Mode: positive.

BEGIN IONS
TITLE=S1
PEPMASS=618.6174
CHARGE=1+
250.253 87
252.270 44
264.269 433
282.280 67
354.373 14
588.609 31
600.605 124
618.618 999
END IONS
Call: Composition C41H80NO2+; not identified further. It comes off at 521 s.
Peaks:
  618.618 C41H80NO2+ (precursor)
  600.605 C41H78NO+ (loss of H2O)
  588.609 C40H78NO+ (loss of CH2O)
  282.280 C18H36NO+
  264.269 C18H34N+
  252.270 C17H34N+
  250.253 C17H32N+

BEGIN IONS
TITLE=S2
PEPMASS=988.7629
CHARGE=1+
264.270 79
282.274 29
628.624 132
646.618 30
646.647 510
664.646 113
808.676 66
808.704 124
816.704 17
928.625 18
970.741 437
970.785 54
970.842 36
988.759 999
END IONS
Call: [M+H]+ of Hex2Cer 43:1;O2, C55H105NO13. It comes off at 499 s.
Peaks:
  988.759 C55H106NO13+ (precursor)
  808.704 C49H94NO7+
  808.676 C49H92O8+•
  646.647 C43H84NO2+
  646.618 C42H80NO3+
  628.624 C39H82NO4+
  264.270 C18H34N+

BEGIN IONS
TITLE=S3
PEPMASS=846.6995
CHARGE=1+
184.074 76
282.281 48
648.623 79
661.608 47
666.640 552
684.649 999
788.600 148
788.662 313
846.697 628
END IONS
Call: C48H96NO10+; most likely C48H95NO10 as [M+H]+. No structure assigned. Likely class: Sphingolipids. It comes off at 475 s.
Peaks:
  846.697 C48H96NO10+ (precursor)
  788.662 C45H90NO9+ (loss of C3H6O)
  684.649 C42H86NO5+
  666.640 C42H84NO4+
  282.281 C18H36NO+

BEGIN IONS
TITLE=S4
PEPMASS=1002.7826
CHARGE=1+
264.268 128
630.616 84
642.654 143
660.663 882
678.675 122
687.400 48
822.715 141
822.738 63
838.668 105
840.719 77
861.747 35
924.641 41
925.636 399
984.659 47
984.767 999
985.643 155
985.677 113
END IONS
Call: C56H108NO13+; most likely C56H107NO13 as [M+H]+. No structure assigned. Likely class: Sphingolipids. It comes off at 512 s.
Peaks:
  984.767 C56H106NO12+ (loss of H2O)
  822.738 C54H96NO4+
  822.715 C50H96NO7+
  678.675 C44H88NO3+
  660.663 C44H86NO2+
  642.654 C44H84NO+
  630.616 C42H80NO2+
  264.268 C18H34N+

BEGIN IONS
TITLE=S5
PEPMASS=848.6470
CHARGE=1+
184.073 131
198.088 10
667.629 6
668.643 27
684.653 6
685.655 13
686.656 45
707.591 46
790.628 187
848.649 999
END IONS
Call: [M+H]+ of PC O-42:6, C50H90NO7P (rule-based lipid annotation). It comes off at 476 s.
Peaks:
  848.649 C50H91NO7P+ (precursor)
  790.628 C48H87O6P+•
  685.655 C46H85O3+
  198.088 C6H17NO4P+

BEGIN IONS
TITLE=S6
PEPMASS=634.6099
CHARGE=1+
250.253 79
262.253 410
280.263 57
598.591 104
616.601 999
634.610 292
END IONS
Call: Composition C41H80NO3+; not identified further. It comes off at 496 s.
Peaks:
  634.610 C41H80NO3+ (precursor)
  616.601 C41H78NO2+ (loss of H2O)
  598.591 C41H76NO+ (loss of 2 H2O)
  280.263 C18H34NO+
  262.253 C18H32N+
  250.253 C17H32N+

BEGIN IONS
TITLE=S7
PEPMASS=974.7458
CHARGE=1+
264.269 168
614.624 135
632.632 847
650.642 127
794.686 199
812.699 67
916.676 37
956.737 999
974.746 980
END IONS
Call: C54H104NO13+; most likely C54H103NO13 as [M+H]+. No structure assigned. Likely class: Sphingolipids. It comes off at 487 s.
Peaks:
  974.746 C54H104NO13+ (precursor)
  956.737 C54H102NO12+ (loss of H2O)
  812.699 C48H94NO8+
  794.686 C48H92NO7+
  650.642 C42H84NO3+
  632.632 C42H82NO2+
  614.624 C42H80NO+
  264.269 C18H34N+

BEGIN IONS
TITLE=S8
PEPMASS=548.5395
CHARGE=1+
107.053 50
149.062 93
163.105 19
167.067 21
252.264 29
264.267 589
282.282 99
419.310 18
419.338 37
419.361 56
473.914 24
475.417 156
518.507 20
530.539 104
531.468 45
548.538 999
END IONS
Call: ceramide; Cer 18:1;O2/18:0; C36H71NO3; [M+H-H2O]+. It comes off at 526 s.
Peaks:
  548.538 C36H70NO2+ (precursor)
  264.267 C18H34N+

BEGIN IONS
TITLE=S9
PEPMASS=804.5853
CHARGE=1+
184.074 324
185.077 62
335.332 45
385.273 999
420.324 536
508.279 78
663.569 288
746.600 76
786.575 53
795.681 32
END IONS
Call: Composition C47H83NO7P+; not identified further. It comes off at 467 s.
Peaks:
  786.575 C47H81NO6P+ (loss of H2O)
  508.279 C27H43NO6P+
  335.332 C23H43O+

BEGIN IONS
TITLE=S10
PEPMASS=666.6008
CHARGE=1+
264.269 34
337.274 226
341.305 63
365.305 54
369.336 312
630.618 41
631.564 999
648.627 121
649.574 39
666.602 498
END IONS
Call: Fragments are those of a diacylglycerol. Mass fits DG 18:2_20:0, C41H76O5, as [M+NH4]+. Chain lengths come from the fragments; sn-positions and double-bond positions are open. It comes off at 514 s.
Peaks:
  666.602 C41H80NO5+ (precursor)
  631.564 C41H75O4+ (loss of H2O + NH3)
  369.336 C23H45O3+
  365.305 C23H41O3+
  341.305 C21H41O3+
  337.274 C21H37O3+

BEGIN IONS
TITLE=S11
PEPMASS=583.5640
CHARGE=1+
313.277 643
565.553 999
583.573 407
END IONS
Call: Composition C37H75O4+; not identified further. Likely class: Glycerolipids. It comes off at 531 s.
Peaks:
  583.573 C37H75O4+ (precursor)
  565.553 C37H73O3+ (loss of H2O)

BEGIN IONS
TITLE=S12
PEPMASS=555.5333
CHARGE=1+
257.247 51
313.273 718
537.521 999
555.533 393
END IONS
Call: Composition C35H71O4+; not identified further. Likely class: Glycerolipids. It comes off at 500 s.
Peaks:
  555.533 C35H71O4+ (precursor)
  537.521 C35H69O3+ (loss of H2O)
  313.273 C19H37O3+
  257.247 C16H33O2+

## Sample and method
Species: Mus musculus
Genotype: db/m
Material: kidney
Enos background: +/+
Health: control
Project: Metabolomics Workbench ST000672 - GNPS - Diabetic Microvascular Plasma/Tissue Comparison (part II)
